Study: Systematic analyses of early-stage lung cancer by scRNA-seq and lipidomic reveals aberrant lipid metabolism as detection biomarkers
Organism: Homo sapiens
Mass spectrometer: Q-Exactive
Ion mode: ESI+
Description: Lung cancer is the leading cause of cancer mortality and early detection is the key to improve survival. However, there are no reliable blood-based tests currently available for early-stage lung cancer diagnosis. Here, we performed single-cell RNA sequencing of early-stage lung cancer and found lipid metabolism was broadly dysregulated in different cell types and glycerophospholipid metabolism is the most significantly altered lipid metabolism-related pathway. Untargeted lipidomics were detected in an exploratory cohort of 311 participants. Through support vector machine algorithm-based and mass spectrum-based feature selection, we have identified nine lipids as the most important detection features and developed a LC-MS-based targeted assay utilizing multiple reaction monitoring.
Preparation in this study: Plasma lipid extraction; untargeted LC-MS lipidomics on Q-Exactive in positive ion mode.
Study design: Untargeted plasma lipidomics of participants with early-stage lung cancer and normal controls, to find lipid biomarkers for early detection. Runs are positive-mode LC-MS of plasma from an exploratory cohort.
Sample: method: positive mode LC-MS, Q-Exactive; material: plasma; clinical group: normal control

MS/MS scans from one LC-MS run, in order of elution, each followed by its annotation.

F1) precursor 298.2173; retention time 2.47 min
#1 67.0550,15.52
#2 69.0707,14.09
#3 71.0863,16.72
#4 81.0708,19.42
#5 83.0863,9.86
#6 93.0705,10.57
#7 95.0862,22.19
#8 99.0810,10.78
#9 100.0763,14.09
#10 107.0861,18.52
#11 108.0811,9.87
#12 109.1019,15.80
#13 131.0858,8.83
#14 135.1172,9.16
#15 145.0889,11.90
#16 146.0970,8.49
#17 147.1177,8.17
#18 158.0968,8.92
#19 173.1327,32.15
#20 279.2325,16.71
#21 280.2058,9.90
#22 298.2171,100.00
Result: Composition C20H28NO+; not identified further. Confidence 0.98.
Peaks:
m/z 67.0550 C5H7+
m/z 69.0707 C5H9+
m/z 71.0863 C5H11+
m/z 81.0708 C6H9+
m/z 83.0863 C6H11+
m/z 93.0705 C7H9+
m/z 95.0862 C7H11+
m/z 99.0810 C6H11O+
m/z 100.0763 C5H10NO+
m/z 107.0861 C8H11+
m/z 108.0811 C7H10N+
m/z 109.1019 C8H13+
m/z 131.0858 C10H11+
m/z 135.1172 C10H15+
m/z 145.0889 C10H11N+•
m/z 146.0970 C10H12N+
m/z 147.1177 C11H15+
m/z 158.0968 C11H12N+
m/z 173.1327 C13H17+
m/z 280.2058 C20H26N+
m/z 298.2171 C20H28NO+ precursor

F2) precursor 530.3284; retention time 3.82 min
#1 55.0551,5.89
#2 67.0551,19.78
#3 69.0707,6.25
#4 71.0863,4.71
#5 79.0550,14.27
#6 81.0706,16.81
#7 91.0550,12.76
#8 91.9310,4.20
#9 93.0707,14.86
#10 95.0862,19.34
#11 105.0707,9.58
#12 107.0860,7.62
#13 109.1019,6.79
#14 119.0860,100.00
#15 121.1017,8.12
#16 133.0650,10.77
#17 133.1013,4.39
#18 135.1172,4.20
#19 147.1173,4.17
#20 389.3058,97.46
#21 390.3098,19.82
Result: Composition C27H49NO7P+; not identified further. Class: Glycerophospholipids. Confidence 0.99.
Peaks:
m/z 55.0551 C4H7+
m/z 67.0551 C5H7+
m/z 69.0707 C5H9+
m/z 71.0863 C5H11+
m/z 79.0550 C6H7+
m/z 81.0706 C6H9+
m/z 91.0550 C7H7+
m/z 93.0707 C7H9+
m/z 95.0862 C7H11+
m/z 105.0707 C8H9+
m/z 107.0860 C8H11+
m/z 109.1019 C8H13+
m/z 119.0860 C9H11+
m/z 121.1017 C9H13+
m/z 133.0650 C9H9O+
m/z 133.1013 C10H13+
m/z 135.1172 C10H15+
m/z 147.1173 C11H15+
m/z 389.3058 C25H41O3+

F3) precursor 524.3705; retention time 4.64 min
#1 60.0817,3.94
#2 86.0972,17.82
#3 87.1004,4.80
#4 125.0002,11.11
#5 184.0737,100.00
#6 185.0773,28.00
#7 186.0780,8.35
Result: Composition C26H55NO7P+; not identified further. Confidence 1.00.
Peaks:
m/z 86.0972 C5H12N+
m/z 125.0002 C2H6O4P+

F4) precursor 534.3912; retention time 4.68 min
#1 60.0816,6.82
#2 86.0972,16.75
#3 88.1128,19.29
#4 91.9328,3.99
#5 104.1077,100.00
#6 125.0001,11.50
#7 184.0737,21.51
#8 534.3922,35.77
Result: Composition C28H57NO6P+; not identified further. Class: Glycerophospholipids. Confidence 0.99.
Peaks:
m/z 60.0816 C3H10N+
m/z 86.0972 C5H12N+
m/z 88.1128 C5H14N+
m/z 104.1077 C5H14NO+
m/z 125.0001 C2H6O4P+
m/z 534.3922 C28H57NO6P+ precursor

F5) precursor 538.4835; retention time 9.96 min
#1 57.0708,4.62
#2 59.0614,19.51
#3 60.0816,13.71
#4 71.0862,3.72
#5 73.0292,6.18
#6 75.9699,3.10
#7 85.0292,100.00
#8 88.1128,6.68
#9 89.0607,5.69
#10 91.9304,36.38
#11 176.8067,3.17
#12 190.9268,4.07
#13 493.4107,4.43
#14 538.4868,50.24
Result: Composition C33H64NO4+; not identified further. Class: Fatty Acyls. Confidence 0.99.
Peaks:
m/z 57.0708 C4H9+
m/z 60.0816 C3H10N+
m/z 73.0292 C3H5O2+
m/z 85.0292 C4H5O2+
m/z 88.1128 C5H14N+
m/z 538.4868 C33H64NO4+ precursor

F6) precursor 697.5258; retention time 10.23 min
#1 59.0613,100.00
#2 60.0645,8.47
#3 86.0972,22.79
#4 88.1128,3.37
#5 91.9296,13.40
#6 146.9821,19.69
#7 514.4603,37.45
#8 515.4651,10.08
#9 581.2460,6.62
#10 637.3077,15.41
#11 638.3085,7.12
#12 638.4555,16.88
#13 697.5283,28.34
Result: Likely formula C37H75N2O6P ([M+Na]+, ion C37H75N2NaO6P+). Class: Sphingolipids. Confidence 0.91.
Peaks:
m/z 59.0613 C2H7N2+
m/z 86.0972 C5H12N+
m/z 638.4555 C34H66NNaO6P+
m/z 697.5283 C37H75N2NaO6P+ precursor

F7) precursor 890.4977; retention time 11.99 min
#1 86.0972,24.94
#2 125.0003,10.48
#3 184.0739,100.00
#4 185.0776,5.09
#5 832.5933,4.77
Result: Not annotated.

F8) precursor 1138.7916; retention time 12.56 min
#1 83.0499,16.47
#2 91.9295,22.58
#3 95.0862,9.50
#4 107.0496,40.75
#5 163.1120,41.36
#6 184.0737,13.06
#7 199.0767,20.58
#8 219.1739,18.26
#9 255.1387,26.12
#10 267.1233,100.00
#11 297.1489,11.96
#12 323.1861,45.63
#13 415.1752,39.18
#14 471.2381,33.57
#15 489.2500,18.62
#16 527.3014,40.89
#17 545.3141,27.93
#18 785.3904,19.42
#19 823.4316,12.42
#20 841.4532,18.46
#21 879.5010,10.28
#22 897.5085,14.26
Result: No annotation.

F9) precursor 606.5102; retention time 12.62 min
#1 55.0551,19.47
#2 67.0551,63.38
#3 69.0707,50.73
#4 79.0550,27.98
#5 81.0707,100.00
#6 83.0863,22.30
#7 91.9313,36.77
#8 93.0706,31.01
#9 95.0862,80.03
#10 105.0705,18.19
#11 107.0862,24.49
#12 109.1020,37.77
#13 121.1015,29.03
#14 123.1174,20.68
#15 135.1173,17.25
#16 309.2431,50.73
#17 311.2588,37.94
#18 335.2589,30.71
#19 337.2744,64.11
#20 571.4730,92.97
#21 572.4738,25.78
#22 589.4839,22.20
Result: Composition C37H68NO5+; not identified further. Class: Glycerolipids. Confidence 1.00.
Peaks:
m/z 55.0551 C4H7+
m/z 67.0551 C5H7+
m/z 69.0707 C5H9+
m/z 79.0550 C6H7+
m/z 81.0707 C6H9+
m/z 83.0863 C6H11+
m/z 93.0706 C7H9+
m/z 95.0862 C7H11+
m/z 105.0705 C8H9+
m/z 107.0862 C8H11+
m/z 109.1020 C8H13+
m/z 121.1015 C9H13+
m/z 123.1174 C9H15+
m/z 135.1173 C10H15+
m/z 309.2431 C19H33O3+
m/z 311.2588 C19H35O3+
m/z 335.2589 C21H35O3+
m/z 337.2744 C21H37O3+
m/z 571.4730 C37H63O4+
m/z 589.4839 C37H65O5+

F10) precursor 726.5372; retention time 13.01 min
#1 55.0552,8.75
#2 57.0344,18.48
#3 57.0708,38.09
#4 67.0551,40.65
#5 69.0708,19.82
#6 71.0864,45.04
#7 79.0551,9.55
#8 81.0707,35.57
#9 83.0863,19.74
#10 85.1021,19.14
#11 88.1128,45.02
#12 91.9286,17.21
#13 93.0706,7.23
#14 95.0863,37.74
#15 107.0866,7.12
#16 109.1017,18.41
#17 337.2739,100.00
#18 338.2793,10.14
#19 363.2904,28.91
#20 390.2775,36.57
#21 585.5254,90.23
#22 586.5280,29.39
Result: Composition C41H77NO7P+; not identified further. Class: Glycerophospholipids. Confidence 0.96.
Peaks:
m/z 55.0552 C4H7+
m/z 57.0344 C3H5O+
m/z 57.0708 C4H9+
m/z 67.0551 C5H7+
m/z 69.0708 C5H9+
m/z 71.0864 C5H11+
m/z 79.0551 C6H7+
m/z 81.0707 C6H9+
m/z 83.0863 C6H11+
m/z 85.1021 C6H13+
m/z 88.1128 C5H14N+
m/z 93.0706 C7H9+
m/z 95.0863 C7H11+
m/z 107.0866 C8H11+
m/z 109.1017 C8H13+
m/z 337.2739 C21H37O3+
m/z 363.2904 C23H39O3+
m/z 390.2775 C20H41NO4P+
m/z 585.5254 C39H69O3+

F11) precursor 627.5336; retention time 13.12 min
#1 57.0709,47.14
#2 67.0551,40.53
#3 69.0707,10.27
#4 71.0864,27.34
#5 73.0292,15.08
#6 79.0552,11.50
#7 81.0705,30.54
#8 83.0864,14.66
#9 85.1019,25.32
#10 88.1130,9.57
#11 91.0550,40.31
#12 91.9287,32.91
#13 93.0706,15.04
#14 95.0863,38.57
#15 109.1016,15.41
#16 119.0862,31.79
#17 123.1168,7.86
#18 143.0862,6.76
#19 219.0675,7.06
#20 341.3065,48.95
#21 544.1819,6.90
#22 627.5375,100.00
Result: Composition C39H72NaO4+; not identified further. This ion alone may not settle the call. Confidence 0.96.
Peaks:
m/z 57.0709 C4H9+
m/z 67.0551 C5H7+
m/z 69.0707 C5H9+
m/z 71.0864 C5H11+
m/z 73.0292 C3H5O2+
m/z 79.0552 C6H7+
m/z 81.0705 C6H9+
m/z 83.0864 C6H11+
m/z 85.1019 C6H13+
m/z 91.0550 C7H7+
m/z 93.0706 C7H9+
m/z 95.0863 C7H11+
m/z 109.1016 C8H13+
m/z 119.0862 C9H11+
m/z 123.1168 C9H15+
m/z 143.0862 C11H11+
m/z 341.3065 C21H41O3+
m/z 627.5375 C39H72NaO4+ precursor

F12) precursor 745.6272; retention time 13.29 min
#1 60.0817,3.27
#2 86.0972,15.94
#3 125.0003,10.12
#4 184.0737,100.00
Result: Lipid SM 37:1;O2 (C42H85N2O6P, [M+H]+); chains and positions are not fixed. Confidence 0.99.
Peaks:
m/z 86.0972 C5H12N+
m/z 125.0003 C2H6O4P+

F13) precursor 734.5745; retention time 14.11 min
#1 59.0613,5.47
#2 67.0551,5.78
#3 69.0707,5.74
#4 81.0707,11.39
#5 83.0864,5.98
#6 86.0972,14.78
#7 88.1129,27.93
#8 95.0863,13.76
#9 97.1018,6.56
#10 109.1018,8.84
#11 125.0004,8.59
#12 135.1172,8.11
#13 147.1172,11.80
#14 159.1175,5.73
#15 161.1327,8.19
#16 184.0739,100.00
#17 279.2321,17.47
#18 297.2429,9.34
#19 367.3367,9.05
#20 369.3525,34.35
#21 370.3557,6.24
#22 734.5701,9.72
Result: phosphatidylcholine; PC 32:0; C40H80NO8P; [M+H]+.
Peaks:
m/z 67.0551 C5H7+
m/z 69.0707 C5H9+
m/z 81.0707 C6H9+
m/z 83.0864 C6H11+
m/z 86.0972 C5H12N+
m/z 88.1129 C5H14N+
m/z 95.0863 C7H11+
m/z 97.1018 C7H13+
m/z 109.1018 C8H13+
m/z 125.0004 C2H6O4P+
m/z 135.1172 C10H15+
m/z 147.1172 C11H15+
m/z 159.1175 C12H15+
m/z 161.1327 C12H17+
m/z 279.2321 C18H31O2+
m/z 297.2429 C18H33O3+
m/z 367.3367 C27H43+
m/z 369.3525 C27H45+
m/z 734.5701 C40H81NO8P+ precursor

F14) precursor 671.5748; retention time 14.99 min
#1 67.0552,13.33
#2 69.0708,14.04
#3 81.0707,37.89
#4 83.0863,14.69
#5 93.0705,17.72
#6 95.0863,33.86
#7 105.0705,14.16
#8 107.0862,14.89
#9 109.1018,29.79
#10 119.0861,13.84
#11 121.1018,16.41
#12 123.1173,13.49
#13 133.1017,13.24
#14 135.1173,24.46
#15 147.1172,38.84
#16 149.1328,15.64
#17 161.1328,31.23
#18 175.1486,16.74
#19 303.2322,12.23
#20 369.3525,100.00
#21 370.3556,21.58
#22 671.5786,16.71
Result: Composition C42H80KO3+; not identified further. This ion alone may not settle the call. Confidence 0.95.
Peaks:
m/z 67.0552 C5H7+
m/z 69.0708 C5H9+
m/z 81.0707 C6H9+
m/z 83.0863 C6H11+
m/z 93.0705 C7H9+
m/z 95.0863 C7H11+
m/z 105.0705 C8H9+
m/z 107.0862 C8H11+
m/z 109.1018 C8H13+
m/z 119.0861 C9H11+
m/z 121.1018 C9H13+
m/z 123.1173 C9H15+
m/z 133.1017 C10H13+
m/z 135.1173 C10H15+
m/z 147.1172 C11H15+
m/z 149.1328 C11H17+
m/z 161.1328 C12H17+
m/z 175.1486 C13H19+
m/z 369.3525 C27H45+
m/z 671.5786 C42H80KO3+ precursor

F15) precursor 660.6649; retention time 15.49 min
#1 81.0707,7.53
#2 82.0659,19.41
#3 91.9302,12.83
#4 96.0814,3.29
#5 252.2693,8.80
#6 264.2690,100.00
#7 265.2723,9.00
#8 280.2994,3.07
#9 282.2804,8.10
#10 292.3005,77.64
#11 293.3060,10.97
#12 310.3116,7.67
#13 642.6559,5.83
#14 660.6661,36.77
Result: Composition C44H86NO2+; not identified further. Class: Sphingolipids. Confidence 0.99.
Peaks:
m/z 81.0707 C6H9+
m/z 82.0659 C5H8N+
m/z 252.2693 C17H34N+
m/z 264.2690 C18H34N+
m/z 282.2804 C18H36NO+
m/z 292.3005 C20H38N+
m/z 310.3116 C20H40NO+
m/z 642.6559 C44H84NO+
m/z 660.6661 C44H86NO2+ precursor
